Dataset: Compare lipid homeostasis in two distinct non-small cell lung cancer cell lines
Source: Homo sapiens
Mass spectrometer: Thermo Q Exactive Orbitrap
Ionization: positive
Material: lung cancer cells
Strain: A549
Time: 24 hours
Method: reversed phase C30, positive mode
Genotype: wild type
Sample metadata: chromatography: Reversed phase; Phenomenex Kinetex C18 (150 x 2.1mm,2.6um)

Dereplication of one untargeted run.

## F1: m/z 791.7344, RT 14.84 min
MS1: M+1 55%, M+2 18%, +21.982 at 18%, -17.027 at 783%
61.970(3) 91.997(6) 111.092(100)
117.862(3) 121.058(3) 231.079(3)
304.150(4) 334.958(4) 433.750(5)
Unknown.

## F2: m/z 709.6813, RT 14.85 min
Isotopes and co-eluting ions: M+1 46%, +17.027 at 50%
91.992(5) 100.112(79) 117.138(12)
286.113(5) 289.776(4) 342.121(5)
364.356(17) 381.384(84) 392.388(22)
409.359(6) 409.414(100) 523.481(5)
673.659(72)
Ion formula C44H89N2O4+; adduct and structure open. Likely class: Fatty Acyls.
Fragment ions: 673.659 C44H85N2O2+ (2 H2O lost); 523.481 C32H63N2O3+; 409.414 C26H53N2O+; 392.388 C26H50NO+; 381.384 C24H49N2O+; 364.356 C24H46NO+; 117.138 C6H17N2+; 100.112 C6H14N+

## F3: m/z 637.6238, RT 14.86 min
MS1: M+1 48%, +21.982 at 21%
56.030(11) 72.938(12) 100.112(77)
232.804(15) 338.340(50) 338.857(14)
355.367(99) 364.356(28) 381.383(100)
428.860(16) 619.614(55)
Ion C40H81N2O3+, likely [M+H]+ of C40H80N2O3; structure open. Likely class: Fatty Acyls.
Fragment ions: 619.614 C40H79N2O2+ (H2O lost); 381.383 C24H49N2O+; 364.356 C24H46NO+; 355.367 C22H47N2O+; 338.340 C22H44NO+; 100.112 C6H14N+

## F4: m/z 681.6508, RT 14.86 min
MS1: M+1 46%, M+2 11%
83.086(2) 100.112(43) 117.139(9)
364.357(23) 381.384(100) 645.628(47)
Ion formula C42H85N2O4+; adduct and structure open. Likely class: Fatty Acyls.
Fragment ions: 645.628 C42H81N2O2+ (2 H2O lost); 381.384 C24H49N2O+; 364.357 C24H46NO+; 117.139 C6H17N2+; 100.112 C6H14N+

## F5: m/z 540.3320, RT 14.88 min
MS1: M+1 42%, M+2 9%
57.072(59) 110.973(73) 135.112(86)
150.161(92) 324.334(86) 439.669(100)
No annotation.

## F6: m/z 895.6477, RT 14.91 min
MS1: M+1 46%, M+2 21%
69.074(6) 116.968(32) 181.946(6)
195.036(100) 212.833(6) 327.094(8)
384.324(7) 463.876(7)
Unknown.

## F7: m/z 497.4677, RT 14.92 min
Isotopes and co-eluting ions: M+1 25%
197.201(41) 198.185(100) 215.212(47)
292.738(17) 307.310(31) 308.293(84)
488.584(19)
Ion C30H61N2O3+, likely [M+H]+ of C30H60N2O3; structure open. Likely class: Fatty Acyls.
Fragment ions: 308.293 C20H38NO+; 307.310 C20H39N2+; 215.212 C12H27N2O+; 198.185 C12H24NO+; 197.201 C12H25N2+
Structure candidates for C30H60N2O3 [M+H]+, most likely first: N-[2-(decanoylamino)ethyl]-12-hydroxyoctadecanamide, CCCCCCCCCC(=O)NCCNC(=O)CCCCCCCCCCC(O)CCCCCC, p=0.48; not listed, p=0.52

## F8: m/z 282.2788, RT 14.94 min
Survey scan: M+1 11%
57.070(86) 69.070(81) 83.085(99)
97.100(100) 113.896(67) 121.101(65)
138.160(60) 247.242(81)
Ion formula C18H36NO+; adduct and structure open.
Fragment ions: 247.242 C18H31+ (H2O + NH3 lost); 121.101 C9H13+; 97.100 C7H13+; 83.085 C6H11+; 69.070 C5H9+; 57.070 C4H9+

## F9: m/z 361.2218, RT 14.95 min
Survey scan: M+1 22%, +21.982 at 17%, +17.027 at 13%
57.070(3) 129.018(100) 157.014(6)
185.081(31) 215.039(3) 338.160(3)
Tributyl citrate, CCCCOC(=O)CC(O)(CC(=O)OCCCC)C(=O)OCCCC or a close isomer (C18H32O7, [M+H]+). Likely class: Carboxylic acids and derivatives.
Fragment ions: 185.081 C9H13O4+; 157.014 C6H5O5+; 129.018 C5H5O4+
Structure candidates for C18H32O7 [M+H]+, most likely first: Tributyl citrate, CCCCOC(=O)CC(O)(CC(=O)OCCCC)C(=O)OCCCC, p=0.41; tris(2-methylpropyl) 2-hydroxypropane-1,2,3-tricarboxylate, CC(C)COC(=O)CC(O)(CC(=O)OCC(C)C)C(=O)OCC(C)C, p=0.05; not listed, p=0.54

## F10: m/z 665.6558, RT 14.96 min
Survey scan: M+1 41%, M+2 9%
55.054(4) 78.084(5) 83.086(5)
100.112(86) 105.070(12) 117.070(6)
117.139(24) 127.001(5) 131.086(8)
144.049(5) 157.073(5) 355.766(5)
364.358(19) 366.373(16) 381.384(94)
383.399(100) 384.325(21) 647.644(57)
Ion C42H85N2O3+, likely [M+H]+ of C42H84N2O3; structure open. Likely class: Fatty Acyls.
Fragment ions: 647.644 C42H83N2O2+ (H2O lost); 383.399 C24H51N2O+; 381.384 C24H49N2O+; 366.373 C24H48NO+; 364.358 C24H46NO+; 131.086 C10H11+; 117.139 C6H17N2+; 117.070 C9H9+; 105.070 C8H9+; 100.112 C6H14N+; 83.086 C6H11+
Structure candidates for C42H84N2O3 [M+H]+, most likely first: CCCCCCCCCCCCCCCCCC(=O)NCCCCCCNC(=O)CCCCCCCCCCC(O)CCCCCC (in silico), p=0.18; CCCCCCCCCCCCCCCCCC(=O)NCCCCCCNC(=O)CC(O)CCCCCCCCCCCCCCC (in silico), p=0.03; not listed, p=0.79

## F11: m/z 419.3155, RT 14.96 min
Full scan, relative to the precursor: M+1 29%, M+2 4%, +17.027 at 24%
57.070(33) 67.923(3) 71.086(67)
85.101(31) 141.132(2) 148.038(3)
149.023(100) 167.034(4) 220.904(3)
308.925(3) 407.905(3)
Ion C26H43O4+; neutral C26H42O4, RDBE 6; structure open.
Fragment ions: 167.034 C8H7O4+; 149.023 C8H5O3+; 85.101 C6H13+; 71.086 C5H11+; 57.070 C4H9+

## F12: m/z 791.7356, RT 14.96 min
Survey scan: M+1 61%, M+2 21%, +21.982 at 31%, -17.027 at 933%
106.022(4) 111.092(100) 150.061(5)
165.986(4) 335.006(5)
No annotation.

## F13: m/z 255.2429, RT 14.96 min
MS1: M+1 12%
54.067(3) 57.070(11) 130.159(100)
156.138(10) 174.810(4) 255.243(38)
Ion C15H31N2O+, likely [M+H]+ of C15H30N2O; structure open. Likely class: Organic carbonic acids and derivatives.
Fragment ions: 255.243 C15H31N2O+ precursor; 156.138 C9H18NO+ (C6H13N lost); 130.159 C8H20N+; 57.070 C4H9+
Structure candidates for C15H30N2O [M+H]+, most likely first: 1,1-dibutyl-3-cyclohexylurea, CCCCN(CCCC)C(=O)NC1CCCCC1, p=0.32; 3-cyclohexyl-1,1-bis(2-methylpropyl)urea, CC(C)CN(CC(C)C)C(=O)NC1CCCCC1, p=0.17; not listed, p=0.51

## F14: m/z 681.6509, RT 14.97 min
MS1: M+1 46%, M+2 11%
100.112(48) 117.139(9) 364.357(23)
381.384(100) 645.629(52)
Ion formula C42H85N2O4+; adduct and structure open. Likely class: Fatty Acyls.
Fragment ions: 645.629 C42H81N2O2+ (2 H2O lost); 381.384 C24H49N2O+; 364.357 C24H46NO+; 117.139 C6H17N2+; 100.112 C6H14N+

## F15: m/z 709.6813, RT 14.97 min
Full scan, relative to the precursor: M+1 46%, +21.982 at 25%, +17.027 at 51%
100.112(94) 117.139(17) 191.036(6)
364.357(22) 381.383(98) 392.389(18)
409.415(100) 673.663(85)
Ion C44H89N2O4+, likely [M+H]+ of C44H88N2O4; structure open. Likely class: Fatty Acyls.
Fragment ions: 673.663 C44H85N2O2+ (2 H2O lost); 409.415 C26H53N2O+; 392.389 C26H50NO+; 381.383 C24H49N2O+; 364.357 C24H46NO+; 117.139 C6H17N2+; 100.112 C6H14N+

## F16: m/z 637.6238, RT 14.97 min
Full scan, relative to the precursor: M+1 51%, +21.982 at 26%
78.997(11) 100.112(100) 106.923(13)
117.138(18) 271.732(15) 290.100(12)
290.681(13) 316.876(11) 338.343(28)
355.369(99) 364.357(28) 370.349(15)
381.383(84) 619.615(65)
Ion C40H81N2O3+, likely [M+H]+ of C40H80N2O3; structure open. Likely class: Fatty Acyls.
Fragment ions: 619.615 C40H79N2O2+ (H2O lost); 381.383 C24H49N2O+; 364.357 C24H46NO+; 355.369 C22H47N2O+; 338.343 C22H44NO+; 117.138 C6H17N2+; 100.112 C6H14N+

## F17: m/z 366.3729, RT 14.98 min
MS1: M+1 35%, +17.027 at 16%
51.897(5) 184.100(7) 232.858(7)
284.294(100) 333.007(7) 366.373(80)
Ion formula C24H48NO+; adduct and structure open.
Fragment ions: 366.373 C24H48NO+ precursor; 284.294 C18H38NO+ (C6H10 lost)
Structure candidates for C24H47NO [M+H]+, most likely first: N-cyclohexyloctadecanamide, CCCCCCCCCCCCCCCCCC(=O)NC1CCCCC1, p=0.24; N-(3-ethylcyclobutyl)octadecanamide, CCCCCCCCCCCCCCCCCC(=O)NC1CC(CC)C1, p=0.04; not listed, p=0.72

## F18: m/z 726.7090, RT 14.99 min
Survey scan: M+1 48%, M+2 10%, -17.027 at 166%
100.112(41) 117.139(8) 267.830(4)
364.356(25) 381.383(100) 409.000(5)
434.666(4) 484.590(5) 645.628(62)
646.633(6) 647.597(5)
Ion formula C44H92N3O4+; adduct and structure open. Another ion of the same compound would help confirm this.
Fragment ions: 645.628 C42H81N2O2+ (C2H11NO2 lost); 381.383 C24H49N2O+; 364.356 C24H46NO+; 117.139 C6H17N2+; 100.112 C6H14N+

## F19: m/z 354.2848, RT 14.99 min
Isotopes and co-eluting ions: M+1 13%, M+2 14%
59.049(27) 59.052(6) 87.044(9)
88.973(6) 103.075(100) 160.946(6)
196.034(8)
Ion C17H40NO6+, likely [M+NH4]+ of C17H36O6; structure open. Likely class: Organooxygen compounds.
Fragment ions: 103.075 C5H11O2+; 87.044 C4H7O2+; 59.049 C3H7O+
Structure candidates for C17H36O6 [M+NH4]+, most likely first: CCCCOCCOCCOCOCCOCCOCCCC, p=0.24; not listed, p=0.76

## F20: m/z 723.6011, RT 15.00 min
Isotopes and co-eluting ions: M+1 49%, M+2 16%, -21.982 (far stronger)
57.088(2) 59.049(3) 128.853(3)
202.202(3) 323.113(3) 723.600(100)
No annotation.

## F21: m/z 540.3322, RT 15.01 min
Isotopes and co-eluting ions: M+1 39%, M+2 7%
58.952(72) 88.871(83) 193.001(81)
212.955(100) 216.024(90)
No annotation.

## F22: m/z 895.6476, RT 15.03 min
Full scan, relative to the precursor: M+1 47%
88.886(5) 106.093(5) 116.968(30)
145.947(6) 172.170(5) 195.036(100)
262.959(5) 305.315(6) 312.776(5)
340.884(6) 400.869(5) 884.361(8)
Unassigned.
